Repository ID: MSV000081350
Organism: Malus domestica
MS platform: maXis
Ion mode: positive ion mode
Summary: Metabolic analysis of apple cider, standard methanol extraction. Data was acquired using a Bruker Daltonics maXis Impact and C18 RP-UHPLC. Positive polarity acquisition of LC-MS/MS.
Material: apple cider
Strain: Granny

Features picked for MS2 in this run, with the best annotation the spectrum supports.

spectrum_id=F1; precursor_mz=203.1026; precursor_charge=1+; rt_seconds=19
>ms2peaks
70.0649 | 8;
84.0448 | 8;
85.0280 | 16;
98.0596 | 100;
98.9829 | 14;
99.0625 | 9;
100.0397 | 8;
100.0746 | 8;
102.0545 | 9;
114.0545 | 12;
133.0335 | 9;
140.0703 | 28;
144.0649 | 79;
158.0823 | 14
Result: The ion is C8H15N2O4+.
Assigned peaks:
  70.0649 = C4H8N+ (C4H7NO4 lost)
  84.0448 = C4H6NO+ (C4H9NO3 lost)
  85.0280 = C4H5O2+ (C4H10N2O2 lost)
  98.0596 = C5H8NO+ (C3H7NO3 lost)
  100.0397 = C4H6NO2+ (C4H9NO2 lost)
  100.0746 = C5H10NO+ (C3H5NO3 lost)
  102.0545 = C4H8NO2+ (C4H7NO2 lost)
  114.0545 = C5H8NO2+ (C3H7NO2 lost)
  140.0703 = C7H10NO2+ (CH5NO2 lost)
  144.0649 = C6H10NO3+ (C2H5NO lost)

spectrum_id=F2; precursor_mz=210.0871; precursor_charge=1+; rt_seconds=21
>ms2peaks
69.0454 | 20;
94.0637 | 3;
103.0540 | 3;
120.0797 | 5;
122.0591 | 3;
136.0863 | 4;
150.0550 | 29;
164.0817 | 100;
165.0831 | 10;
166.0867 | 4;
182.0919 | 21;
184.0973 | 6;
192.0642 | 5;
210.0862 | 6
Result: The ion is C9H12N3O3+.
Assigned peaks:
  69.0454 = C3H5N2+ (C6H7NO3 lost)
  120.0797 = C8H10N+ (CH2N2O3 lost)
  136.0863 = C7H10N3+ (C2H2O3 lost)
  150.0550 = C8H8NO2+ (CH4N2O lost)
  164.0817 = C8H10N3O+ (CH2O2 lost)
  182.0919 = C8H12N3O2+ (CO lost)
  210.0862 = C9H12N3O3+ precursor

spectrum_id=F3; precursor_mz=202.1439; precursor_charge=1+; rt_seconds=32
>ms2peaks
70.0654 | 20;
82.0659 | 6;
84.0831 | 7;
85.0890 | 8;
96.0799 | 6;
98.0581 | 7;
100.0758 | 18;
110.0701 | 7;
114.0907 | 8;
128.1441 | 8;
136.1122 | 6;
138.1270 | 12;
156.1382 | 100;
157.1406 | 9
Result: C10H20NO3+; most likely C10H19NO3 as [M+H]+. No structure assigned. Class: Carboxylic acids and derivatives.
Possible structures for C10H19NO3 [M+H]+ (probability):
  0.08 CC(=O)C(C)NC(CC(C)C)C(=O)O (in silico)
  0.07 CCC(C)C(NC(C)C(C)=O)C(=O)O (in silico)
  0.85 something else
Assigned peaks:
  70.0654 = C4H8N+ (C6H12O3 lost)
  82.0659 = C5H8N+ (C5H12O3 lost)
  96.0799 = C6H10N+ (C4H10O3 lost)
  100.0758 = C5H10NO+ (C5H10O2 lost)
  114.0907 = C6H12NO+ (C4H8O2 lost)
  128.1441 = C8H18N+ (C2H2O3 lost)
  136.1122 = C9H14N+ (CH6O3 lost)
  138.1270 = C9H16N+ (CH2O2 + H2O lost)
  156.1382 = C9H18NO+ (CH2O2 lost)

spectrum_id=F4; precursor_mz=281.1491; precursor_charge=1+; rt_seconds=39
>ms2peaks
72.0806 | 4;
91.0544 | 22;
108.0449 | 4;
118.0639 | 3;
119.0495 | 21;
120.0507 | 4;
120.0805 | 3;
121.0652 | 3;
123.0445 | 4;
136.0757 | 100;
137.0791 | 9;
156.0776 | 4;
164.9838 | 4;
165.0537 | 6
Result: C14H21N2O4+; most likely C14H20N2O4 as [M+H]+. No structure assigned. Class: Carboxylic acids and derivatives.
Possible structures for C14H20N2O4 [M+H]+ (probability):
  0.11 CCCC(N)C(=O)NC(Cc1ccc(O)cc1)C(=O)O
  0.05 Tyrosyl-Valine, CC(C)C(NC(=O)C(N)Cc1ccc(O)cc1)C(=O)O
  0.03 CCC(CN)C(=O)NC(Cc1ccc(O)cc1)C(=O)O
  0.81 something else
Assigned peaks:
  72.0806 = C4H10N+
  91.0544 = C7H7+ (C7H14N2O4 lost)
  119.0495 = C8H7O+ (C6H14N2O3 lost)
  136.0757 = C8H10NO+ (C6H11NO3 lost)
  165.0537 = C9H9O3+ (C5H12N2O lost)

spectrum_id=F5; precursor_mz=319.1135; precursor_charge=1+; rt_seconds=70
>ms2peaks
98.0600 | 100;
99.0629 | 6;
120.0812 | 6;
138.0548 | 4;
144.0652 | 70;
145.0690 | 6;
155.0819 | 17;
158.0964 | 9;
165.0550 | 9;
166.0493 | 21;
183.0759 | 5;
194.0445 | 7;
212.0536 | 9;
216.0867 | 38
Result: C12H19N2O8+; most likely C12H18N2O8 as [M+H]+. No structure assigned.
Assigned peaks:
  98.0600 = C5H8NO+
  120.0812 = C8H10N+ (C4H9NO8 lost)
  138.0548 = C7H8NO2+ (C5H11NO6 lost)
  144.0652 = C6H10NO3+ (C6H9NO5 lost)
  155.0819 = C7H11N2O2+ (C5H8O6 lost)
  158.0964 = C11H12N+ (CH7NO8 lost)
  165.0550 = C9H9O3+ (C3H10N2O5 lost)
  166.0493 = C8H8NO3+ (C4H11NO5 lost)
  183.0759 = C8H11N2O3+ (C4H8O5 lost)
  194.0445 = C9H8NO4+ (C3H11NO4 lost)
  216.0867 = C9H14NO5+ (C3H5NO3 lost)

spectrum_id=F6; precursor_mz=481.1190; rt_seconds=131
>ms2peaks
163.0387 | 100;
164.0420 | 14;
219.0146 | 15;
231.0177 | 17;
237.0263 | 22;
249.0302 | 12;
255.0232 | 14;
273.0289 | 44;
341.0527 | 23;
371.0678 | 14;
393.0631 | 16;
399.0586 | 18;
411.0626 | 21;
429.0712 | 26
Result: Not annotated.

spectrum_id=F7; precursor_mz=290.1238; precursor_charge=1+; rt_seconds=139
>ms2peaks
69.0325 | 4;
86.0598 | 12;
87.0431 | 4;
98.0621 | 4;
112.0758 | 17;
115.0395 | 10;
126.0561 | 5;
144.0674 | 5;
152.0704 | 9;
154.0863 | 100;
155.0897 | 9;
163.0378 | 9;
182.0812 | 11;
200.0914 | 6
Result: The ion is C12H20NO7+.
Assigned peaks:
  69.0325 = C4H5O+
  86.0598 = C4H8NO+
  87.0431 = C4H7O2+
  112.0758 = C6H10NO+ (C6H10O6 lost)
  115.0395 = C5H7O3+ (C7H13NO4 lost)
  152.0704 = C8H10NO2+ (C4H10O5 lost)
  154.0863 = C8H12NO2+ (C4H8O5 lost)
  163.0378 = C9H7O3+ (C3H13NO4 lost)
  182.0812 = C9H12NO3+ (C3H8O4 lost)
  200.0914 = C9H14NO4+ (C3H6O3 lost)

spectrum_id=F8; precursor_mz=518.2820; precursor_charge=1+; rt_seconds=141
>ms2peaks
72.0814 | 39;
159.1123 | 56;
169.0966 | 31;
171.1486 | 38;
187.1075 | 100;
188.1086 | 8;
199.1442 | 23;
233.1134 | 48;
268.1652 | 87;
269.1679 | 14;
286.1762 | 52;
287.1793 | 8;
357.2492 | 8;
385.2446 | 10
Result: C22H40N5O9+; most likely C22H39N5O9 as [M+H]+. No structure assigned.
Possible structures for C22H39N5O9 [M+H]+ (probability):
  0.11 CC(C)C(N)C(=O)NC(CO)C(=O)NC(C(=O)NC(C(=O)NC(CC(=O)O)C(=O)O)C(C)C)C(C)C (in silico)
  0.05 CC(C)C(NC(=O)C(N)CO)C(=O)NC(C(=O)NC(C(=O)NC(CC(=O)O)C(=O)O)C(C)C)C(C)C (in silico)
  0.84 something else
Assigned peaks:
  72.0814 = C4H10N+
  159.1123 = C7H15N2O2+
  169.0966 = C8H13N2O2+
  171.1486 = C9H19N2O+
  187.1075 = C8H15N2O3+
  199.1442 = C10H19N2O2+
  233.1134 = C9H17N2O5+
  268.1652 = C13H22N3O3+
  286.1762 = C13H24N3O4+
  357.2492 = C17H33N4O4+ (C5H7NO5 lost)
  385.2446 = C18H33N4O5+ (C4H7NO4 lost)
